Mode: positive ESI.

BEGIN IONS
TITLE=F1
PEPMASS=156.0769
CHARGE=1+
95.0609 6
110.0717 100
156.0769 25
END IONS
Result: Best structure, with high confidence: histidine, NC(Cc1c[nH]cn1)C(=O)O (C6H9N3O2, [M+H]+). Likely class: Carboxylic acids and derivatives. Confidence 0.91. Retention time: 12.8 min. Collision energy 30.
Ranked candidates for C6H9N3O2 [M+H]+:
- histidine, NC(Cc1c[nH]cn1)C(=O)O 0.91
- something else 0.09
Peak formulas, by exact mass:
- 95.0609 C5H7N2+ (CH3NO2 lost)
- 110.0717 C5H8N3+ histidine immonium
- 156.0769 C6H10N3O2+ (precursor)

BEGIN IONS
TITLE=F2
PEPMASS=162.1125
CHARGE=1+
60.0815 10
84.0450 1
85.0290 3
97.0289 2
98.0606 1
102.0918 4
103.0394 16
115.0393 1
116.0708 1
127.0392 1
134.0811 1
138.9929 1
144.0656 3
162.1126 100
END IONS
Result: Composition C7H16NO3+; not identified further. Confidence 1.00. Retention time: 12.8 min. Collision energy 30.
Peak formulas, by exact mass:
- 60.0815 C3H10N+
- 85.0290 C4H5O2+ (C3H11NO lost)
- 98.0606 C5H8NO+ (C2H8O2 lost)
- 102.0918 C5H12NO+ (C2H4O2 lost)
- 103.0394 C4H7O3+ (C3H9N lost)
- 116.0708 C5H10NO2+ (C2H6O lost)
- 162.1126 C7H16NO3+ (precursor)

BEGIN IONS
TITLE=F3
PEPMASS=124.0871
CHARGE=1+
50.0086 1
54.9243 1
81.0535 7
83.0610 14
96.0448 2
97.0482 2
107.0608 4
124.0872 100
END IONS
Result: Composition C6H10N3+; not identified further. Confidence 1.00. Retention time: 12.8 min. Collision energy 30.
Peak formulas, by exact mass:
- 83.0610 C4H7N2+ (C2H3N lost)
- 107.0608 C6H7N2+ (NH3 lost)
- 124.0872 C6H10N3+ (precursor)

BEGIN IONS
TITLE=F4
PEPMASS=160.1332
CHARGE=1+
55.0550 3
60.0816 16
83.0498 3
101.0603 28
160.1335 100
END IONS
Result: Composition C8H18NO2+; not identified further. Confidence 1.00. Retention time: 12.8 min. Collision energy 30.
Peak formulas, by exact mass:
- 55.0550 C4H7+
- 60.0816 C3H10N+
- 83.0498 C5H7O+ (C3H11NO lost)
- 101.0603 C5H9O2+ (C3H9N lost)
- 160.1335 C8H18NO2+ (precursor)

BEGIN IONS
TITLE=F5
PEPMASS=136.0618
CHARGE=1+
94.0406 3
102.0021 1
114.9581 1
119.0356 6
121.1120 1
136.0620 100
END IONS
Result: Composition C5H6N5+; not identified further. Confidence 1.00. Retention time: 12.9 min. Collision energy 30.
Peak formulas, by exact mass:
- 94.0406 C4H4N3+ (CH2N2 lost)
- 119.0356 C5H3N4+ (NH3 lost)
- 136.0620 C5H6N5+ (precursor)

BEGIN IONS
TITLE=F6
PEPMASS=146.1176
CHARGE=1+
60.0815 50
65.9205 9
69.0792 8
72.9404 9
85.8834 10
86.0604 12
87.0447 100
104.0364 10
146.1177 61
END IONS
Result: Composition C7H16NO2+; not identified further. Confidence 1.00. Retention time: 12.9 min. Collision energy 30.
Ranked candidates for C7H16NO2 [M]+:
- Deoxycarnitine, C[N+](C)(C)CCCC(=O)O 0.40
- Acetylcholine, CC(=O)OCC[N+](C)(C)C 0.32
- something else 0.28
Peak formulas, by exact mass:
- 60.0815 C3H10N+ (C4H6O2 lost)
- 86.0604 C4H8NO+ (C3H8O lost)
- 87.0447 C4H7O2+ (C3H9N lost)
- 146.1177 C7H16NO2+ (precursor)

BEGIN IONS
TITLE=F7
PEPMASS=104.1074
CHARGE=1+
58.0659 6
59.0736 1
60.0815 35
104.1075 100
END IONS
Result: Best structure, with high confidence: Choline, C[N+](C)(C)CCO (C5H14NO, [M]+). Likely class: Organonitrogen compounds. Confidence 0.93. Retention time: 12.9 min. Collision energy 30.
Ranked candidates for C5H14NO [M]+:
- Choline, C[N+](C)(C)CCO 0.93
- something else 0.07
Peak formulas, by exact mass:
- 58.0659 C3H8N+ dimethyliminium
- 60.0815 C3H10N+ protonated trimethylamine
- 104.1075 C5H14NO+ (precursor)

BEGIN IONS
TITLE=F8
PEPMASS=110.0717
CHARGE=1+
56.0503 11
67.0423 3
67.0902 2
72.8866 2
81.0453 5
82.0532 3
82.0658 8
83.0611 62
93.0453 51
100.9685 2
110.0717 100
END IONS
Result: Composition C5H8N3+; not identified further. Possibly formed in the source. Confidence 1.00. Retention time: 12.9 min. Collision energy 30.
Peak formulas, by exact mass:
- 56.0503 C3H6N+ (C2H2N2 lost)
- 81.0453 C4H5N2+ (CH3N lost)
- 83.0611 C4H7N2+ (HCN lost)
- 93.0453 C5H5N2+ (NH3 lost)
- 110.0717 C5H8N3+ (precursor)

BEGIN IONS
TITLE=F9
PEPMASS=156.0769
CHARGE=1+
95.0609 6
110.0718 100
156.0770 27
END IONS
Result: Best structure, with high confidence: histidine, NC(Cc1c[nH]cn1)C(=O)O (C6H9N3O2, [M+H]+). Confidence 0.91. Retention time: 12.9 min. Collision energy 30.
Ranked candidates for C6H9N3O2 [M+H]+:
- histidine, NC(Cc1c[nH]cn1)C(=O)O 0.91
- something else 0.09
Peak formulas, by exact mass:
- 95.0609 C5H7N2+ (CH3NO2 lost)
- 110.0718 C5H8N3+ histidine immonium
- 156.0770 C6H10N3O2+ (precursor)

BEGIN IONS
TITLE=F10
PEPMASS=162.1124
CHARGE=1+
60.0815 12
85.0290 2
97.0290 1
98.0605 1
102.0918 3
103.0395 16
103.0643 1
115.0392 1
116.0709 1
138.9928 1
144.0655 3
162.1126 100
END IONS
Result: Composition C7H16NO3+; not identified further. Confidence 1.00. Retention time: 12.9 min. Collision energy 30.
Peak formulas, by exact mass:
- 60.0815 C3H10N+
- 85.0290 C4H5O2+ (C3H11NO lost)
- 98.0605 C5H8NO+ (C2H8O2 lost)
- 102.0918 C5H12NO+ (C2H4O2 lost)
- 103.0395 C4H7O3+ (C3H9N lost)
- 162.1126 C7H16NO3+ (precursor)

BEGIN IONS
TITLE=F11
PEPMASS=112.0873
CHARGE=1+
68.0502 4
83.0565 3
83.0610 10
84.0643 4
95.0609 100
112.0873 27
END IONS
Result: Best structure, with high confidence: Histamine, NCCc1c[nH]cn1 (C5H9N3, [M+H]+). Likely class: Organonitrogen compounds. Confidence 0.96. Retention time: 12.9 min. Collision energy 30.
Ranked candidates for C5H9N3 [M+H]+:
- Histamine, NCCc1c[nH]cn1 0.96
- something else 0.04
Peak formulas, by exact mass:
- 83.0610 C4H7N2+ (CH3N lost)
- 95.0609 C5H7N2+ (NH3 lost)
- 112.0873 C5H10N3+ (precursor)

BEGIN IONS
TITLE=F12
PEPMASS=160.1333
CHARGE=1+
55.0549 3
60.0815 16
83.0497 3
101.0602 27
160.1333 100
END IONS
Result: Composition C8H18NO2+; not identified further. Confidence 1.00. Retention time: 12.9 min. Collision energy 30.
Peak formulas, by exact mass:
- 55.0549 C4H7+
- 60.0815 C3H10N+
- 83.0497 C5H7O+ (C3H11NO lost)
- 101.0602 C5H9O2+ (C3H9N lost)
- 160.1333 C8H18NO2+ (precursor)

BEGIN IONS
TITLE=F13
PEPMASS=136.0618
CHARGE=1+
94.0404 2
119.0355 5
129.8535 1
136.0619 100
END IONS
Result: Composition C5H6N5+; not identified further. Confidence 1.00. Retention time: 12.9 min. Collision energy 30.
Peak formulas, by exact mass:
- 94.0404 C4H4N3+ (CH2N2 lost)
- 119.0355 C5H3N4+ (NH3 lost)
- 136.0619 C5H6N5+ (precursor)

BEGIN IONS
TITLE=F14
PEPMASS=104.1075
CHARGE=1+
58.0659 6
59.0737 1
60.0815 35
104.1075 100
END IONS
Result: Best structure, with high confidence: Choline, C[N+](C)(C)CCO (C5H14NO, [M]+). Likely class: Organonitrogen compounds. Confidence 0.93. Retention time: 12.9 min. Collision energy 30.
Ranked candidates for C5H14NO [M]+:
- Choline, C[N+](C)(C)CCO 0.93
- something else 0.07
Peak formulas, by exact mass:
- 58.0659 C3H8N+ dimethyliminium
- 60.0815 C3H10N+ protonated trimethylamine
- 104.1075 C5H14NO+ (precursor)

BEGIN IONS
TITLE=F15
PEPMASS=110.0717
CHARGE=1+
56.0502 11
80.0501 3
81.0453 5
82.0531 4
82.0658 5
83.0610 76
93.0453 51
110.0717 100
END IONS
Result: Composition C5H8N3+; not identified further. Possibly formed in the source. Confidence 1.00. Retention time: 12.9 min. Collision energy 30.
Peak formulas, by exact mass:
- 56.0502 C3H6N+ (C2H2N2 lost)
- 81.0453 C4H5N2+ (CH3N lost)
- 83.0610 C4H7N2+ (HCN lost)
- 93.0453 C5H5N2+ (NH3 lost)
- 110.0717 C5H8N3+ (precursor)

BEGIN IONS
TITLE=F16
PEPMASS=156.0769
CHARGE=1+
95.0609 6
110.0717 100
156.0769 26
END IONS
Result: Best structure, with high confidence: histidine, NC(Cc1c[nH]cn1)C(=O)O (C6H9N3O2, [M+H]+). Confidence 0.91. Retention time: 12.9 min. Collision energy 30.
Ranked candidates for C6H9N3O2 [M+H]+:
- histidine, NC(Cc1c[nH]cn1)C(=O)O 0.91
- something else 0.09
Peak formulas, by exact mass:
- 95.0609 C5H7N2+ (CH3NO2 lost)
- 110.0717 C5H8N3+ histidine immonium
- 156.0769 C6H10N3O2+ (precursor)

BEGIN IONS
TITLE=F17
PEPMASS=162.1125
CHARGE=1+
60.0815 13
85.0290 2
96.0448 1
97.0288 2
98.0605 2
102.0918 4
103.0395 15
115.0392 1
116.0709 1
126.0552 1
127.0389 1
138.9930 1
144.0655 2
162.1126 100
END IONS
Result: Composition C7H16NO3+; not identified further. Confidence 1.00. Retention time: 13.0 min. Collision energy 30.
Peak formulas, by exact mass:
- 60.0815 C3H10N+
- 85.0290 C4H5O2+ (C3H11NO lost)
- 98.0605 C5H8NO+ (C2H8O2 lost)
- 102.0918 C5H12NO+ (C2H4O2 lost)
- 103.0395 C4H7O3+ (C3H9N lost)
- 116.0709 C5H10NO2+ (C2H6O lost)
- 162.1126 C7H16NO3+ (precursor)

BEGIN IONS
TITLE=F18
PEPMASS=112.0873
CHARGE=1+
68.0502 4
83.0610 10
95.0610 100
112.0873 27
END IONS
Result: Best structure, with high confidence: Histamine, NCCc1c[nH]cn1 (C5H9N3, [M+H]+). Confidence 0.96. Retention time: 13.0 min. Collision energy 30.
Ranked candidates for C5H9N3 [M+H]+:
- Histamine, NCCc1c[nH]cn1 0.96
- something else 0.04
Peak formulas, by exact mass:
- 83.0610 C4H7N2+ (CH3N lost)
- 95.0610 C5H7N2+ (NH3 lost)
- 112.0873 C5H10N3+ (precursor)

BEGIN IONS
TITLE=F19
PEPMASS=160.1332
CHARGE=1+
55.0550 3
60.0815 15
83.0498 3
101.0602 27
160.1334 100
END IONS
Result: Composition C8H18NO2+; not identified further. Confidence 1.00. Retention time: 13.0 min. Collision energy 30.
Peak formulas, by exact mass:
- 55.0550 C4H7+
- 60.0815 C3H10N+
- 83.0498 C5H7O+ (C3H11NO lost)
- 101.0602 C5H9O2+ (C3H9N lost)
- 160.1334 C8H18NO2+ (precursor)

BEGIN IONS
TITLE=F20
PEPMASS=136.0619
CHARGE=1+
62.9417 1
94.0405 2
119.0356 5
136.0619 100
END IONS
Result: Composition C5H6N5+; not identified further. Confidence 1.00. Retention time: 13.0 min. Collision energy 30.
Peak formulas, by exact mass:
- 94.0405 C4H4N3+ (CH2N2 lost)
- 119.0356 C5H3N4+ (NH3 lost)
- 136.0619 C5H6N5+ (precursor)

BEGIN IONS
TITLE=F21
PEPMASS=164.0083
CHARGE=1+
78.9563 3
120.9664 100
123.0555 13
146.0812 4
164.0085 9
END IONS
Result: Composition C2H8NNaO4P+; not identified further. This ion alone may not settle the call. Confidence 0.90. Retention time: 13.0 min. Collision energy 30.
Peak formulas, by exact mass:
- 120.9664 H3NaO4P+ (C2H5N lost)
- 164.0085 C2H8NNaO4P+ (precursor)

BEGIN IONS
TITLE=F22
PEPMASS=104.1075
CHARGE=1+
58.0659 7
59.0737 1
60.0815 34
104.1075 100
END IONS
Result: Best structure, with high confidence: Choline, C[N+](C)(C)CCO (C5H14NO, [M]+). Confidence 0.93. Retention time: 13.0 min. Collision energy 30.
Ranked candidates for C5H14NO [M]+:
- Choline, C[N+](C)(C)CCO 0.93
- something else 0.07
Peak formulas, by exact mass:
- 58.0659 C3H8N+ dimethyliminium
- 60.0815 C3H10N+ protonated trimethylamine
- 104.1075 C5H14NO+ (precursor)

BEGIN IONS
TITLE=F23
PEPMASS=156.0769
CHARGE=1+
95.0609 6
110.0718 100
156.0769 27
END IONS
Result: Best structure, with high confidence: histidine, NC(Cc1c[nH]cn1)C(=O)O (C6H9N3O2, [M+H]+). Likely class: Carboxylic acids and derivatives. Confidence 0.91. Retention time: 13.0 min. Collision energy 30.
Ranked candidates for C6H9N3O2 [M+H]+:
- histidine, NC(Cc1c[nH]cn1)C(=O)O 0.91
- something else 0.09
Peak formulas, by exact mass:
- 95.0609 C5H7N2+ (CH3NO2 lost)
- 110.0718 C5H8N3+ histidine immonium
- 156.0769 C6H10N3O2+ (precursor)

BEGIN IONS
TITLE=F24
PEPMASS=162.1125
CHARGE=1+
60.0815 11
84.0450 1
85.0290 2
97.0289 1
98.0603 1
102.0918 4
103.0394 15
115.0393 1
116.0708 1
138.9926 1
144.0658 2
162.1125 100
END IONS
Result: Composition C7H16NO3+; not identified further. Confidence 1.00. Retention time: 13.0 min. Collision energy 30.
Peak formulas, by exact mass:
- 60.0815 C3H10N+
- 85.0290 C4H5O2+ (C3H11NO lost)
- 98.0603 C5H8NO+ (C2H8O2 lost)
- 102.0918 C5H12NO+ (C2H4O2 lost)
- 103.0394 C4H7O3+ (C3H9N lost)
- 116.0708 C5H10NO2+ (C2H6O lost)
- 162.1125 C7H16NO3+ (precursor)

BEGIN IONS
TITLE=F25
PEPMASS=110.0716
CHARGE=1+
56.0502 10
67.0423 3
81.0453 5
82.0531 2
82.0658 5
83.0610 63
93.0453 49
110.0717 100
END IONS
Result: Composition C5H8N3+; not identified further. Possibly formed in the source. Confidence 1.00. Retention time: 13.0 min. Collision energy 30.
Peak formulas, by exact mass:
- 56.0502 C3H6N+ (C2H2N2 lost)
- 81.0453 C4H5N2+ (CH3N lost)
- 83.0610 C4H7N2+ (HCN lost)
- 93.0453 C5H5N2+ (NH3 lost)
- 110.0717 C5H8N3+ (precursor)

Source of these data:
Organism or sample type: Mus musculus
Mass spectrometer: Thermo Q Exactive HF-X Orbitrap
Genotype: wild type
Treatment: fed (control)
Material: Liver
Extract: acetonitrile/methanol/water 4/4/2
Method: HILIC positive mode
Title: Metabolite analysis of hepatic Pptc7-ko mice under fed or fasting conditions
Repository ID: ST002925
